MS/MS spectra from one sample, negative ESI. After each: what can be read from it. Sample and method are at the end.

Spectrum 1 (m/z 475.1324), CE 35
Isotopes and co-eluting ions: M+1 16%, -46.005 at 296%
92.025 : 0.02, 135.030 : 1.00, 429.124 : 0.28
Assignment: The ion is C17H23N4O12-. Likely class: Purine nucleosides. Estimated probability 0.99. Retention 4.4 min.
Fragment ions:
135.030: C5H3N4O-
429.124: C16H21N4O10- loss of CH2O2

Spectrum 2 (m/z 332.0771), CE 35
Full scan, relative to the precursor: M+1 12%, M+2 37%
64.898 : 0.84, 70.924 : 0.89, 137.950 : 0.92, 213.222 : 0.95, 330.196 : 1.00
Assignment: Not annotated. Retention 5.0 min.

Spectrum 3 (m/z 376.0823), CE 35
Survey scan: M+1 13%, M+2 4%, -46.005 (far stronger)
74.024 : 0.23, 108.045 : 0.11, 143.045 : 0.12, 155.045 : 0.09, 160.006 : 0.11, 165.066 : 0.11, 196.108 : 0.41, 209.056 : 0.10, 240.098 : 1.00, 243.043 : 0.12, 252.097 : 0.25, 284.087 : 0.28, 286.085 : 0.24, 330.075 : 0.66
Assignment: The ion is C13H18N3O8S-. Estimated probability 0.97. Retention 5.3 min.
Fragment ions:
74.024: C2H4NO2-
108.045: C6H6NO-
143.045: C5H7N2O3-
155.045: C6H7N2O3-
160.006: C5H6NO3S-
165.066: C8H9N2O2-
196.108: C9H14N3O2-
209.056: C9H9N2O4-
240.098: C10H14N3O4-
243.043: C9H11N2O4S-
252.097: C11H14N3O4-
284.087: C11H14N3O6- loss of C2H4O2S
286.085: C11H16N3O4S- loss of C2H2O4
330.075: C12H16N3O6S- loss of CH2O2

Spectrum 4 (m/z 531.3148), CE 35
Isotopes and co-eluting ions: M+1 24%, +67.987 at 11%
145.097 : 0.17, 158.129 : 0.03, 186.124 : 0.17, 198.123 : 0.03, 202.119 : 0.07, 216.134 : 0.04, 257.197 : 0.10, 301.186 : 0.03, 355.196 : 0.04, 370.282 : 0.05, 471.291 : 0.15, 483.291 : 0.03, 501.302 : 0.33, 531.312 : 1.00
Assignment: The ion is C23H43N6O8-. Estimated probability 0.99. Retention 4.9 min.
Fragment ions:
145.097: C6H13N2O2-
158.129: C7H16N3O-
186.124: C8H16N3O2-
198.123: C9H16N3O2-
202.119: C8H16N3O3-
216.134: C9H18N3O3-
257.197: C12H25N4O2-
301.186: C13H25N4O4-
355.196: C16H27N4O5-
471.291: C21H39N6O6- loss of C2H4O2
483.291: C22H39N6O6- loss of CH4O2
501.302: C22H41N6O7- loss of CH2O
531.312: C23H43N6O8- precursor

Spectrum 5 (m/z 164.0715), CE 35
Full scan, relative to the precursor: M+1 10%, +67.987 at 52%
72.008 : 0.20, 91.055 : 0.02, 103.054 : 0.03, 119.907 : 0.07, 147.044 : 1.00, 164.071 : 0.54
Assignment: The ion is C9H10NO2-. Estimated probability 0.98. Retention 4.4 min.
Fragment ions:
72.008: C2H2NO2- loss of C7H8
147.044: C9H7O2- loss of NH3
164.071: C9H10NO2- precursor

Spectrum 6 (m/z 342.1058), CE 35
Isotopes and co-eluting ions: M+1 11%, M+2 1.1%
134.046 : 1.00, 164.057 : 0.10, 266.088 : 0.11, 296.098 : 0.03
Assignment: Best ion formula, uncertain: C12H16N5O7-. Estimated probability 0.79. Retention 5.0 min.
Fragment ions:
134.046: C5H4N5-
164.057: C6H6N5O-
266.088: C10H12N5O4- loss of C2H4O3

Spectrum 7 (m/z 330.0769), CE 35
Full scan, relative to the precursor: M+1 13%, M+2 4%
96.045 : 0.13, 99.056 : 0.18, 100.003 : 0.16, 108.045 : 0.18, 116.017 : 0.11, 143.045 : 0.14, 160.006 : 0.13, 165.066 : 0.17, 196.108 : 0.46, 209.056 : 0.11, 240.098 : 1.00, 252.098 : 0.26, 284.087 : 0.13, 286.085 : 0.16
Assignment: The ion is C12H16N3O6S-. Estimated probability 0.99. Co-elutes with scan 3, which gives this ion as a fragment: possibly formed in the source. Retention 5.3 min.
Fragment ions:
96.045: C5H6NO-
99.056: C4H7N2O-
100.003: C3H2NO3-
108.045: C6H6NO-
116.017: C4H6NOS-
143.045: C5H7N2O3-
160.006: C5H6NO3S-
165.066: C8H9N2O2-
196.108: C9H14N3O2-
209.056: C9H9N2O4-
240.098: C10H14N3O4- loss of C2H2O2S
252.098: C11H14N3O4- loss of CH2O2S
284.087: C11H14N3O6- loss of CH2S
286.085: C11H16N3O4S- loss of CO2

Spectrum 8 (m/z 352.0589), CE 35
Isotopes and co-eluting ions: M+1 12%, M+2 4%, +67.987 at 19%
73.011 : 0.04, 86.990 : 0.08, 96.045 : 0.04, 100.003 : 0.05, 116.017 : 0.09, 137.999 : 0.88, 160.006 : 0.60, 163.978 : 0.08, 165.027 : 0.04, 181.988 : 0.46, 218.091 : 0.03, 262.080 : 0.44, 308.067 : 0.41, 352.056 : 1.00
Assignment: Ion C12H15N3NaO6S-, likely [M+Na-2H]- of C12H17N3O6S; structure open. This ion alone may not settle the call. Estimated probability 0.92. Retention 5.3 min.
Fragment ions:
73.011: C3H5S-
86.990: C3H3OS-
96.045: C5H6NO-
100.003: C3H2NO3-
116.017: C4H6NOS-
137.999: C4H5NNaOS-
160.006: C5H6NO3S-
163.978: C5H3NNaO2S-
165.027: C5H6N2NaO3-
181.988: C5H5NNaO3S-
262.080: C10H13N3NaO4- loss of C2H2O2S
308.067: C11H15N3NaO4S- loss of CO2
352.056: C12H15N3NaO6S- precursor

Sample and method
Source: Homo sapiens
Instrument: Thermo Fusion Tribrid Orbitrap
Study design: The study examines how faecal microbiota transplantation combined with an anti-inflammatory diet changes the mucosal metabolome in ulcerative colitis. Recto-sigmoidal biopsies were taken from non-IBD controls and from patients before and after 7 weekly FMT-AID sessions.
This injection: material: colon biopsy; treatment: none (non-IBD control); clinical group: non-IBD control; sample source: Biopsy; factor: Control
Data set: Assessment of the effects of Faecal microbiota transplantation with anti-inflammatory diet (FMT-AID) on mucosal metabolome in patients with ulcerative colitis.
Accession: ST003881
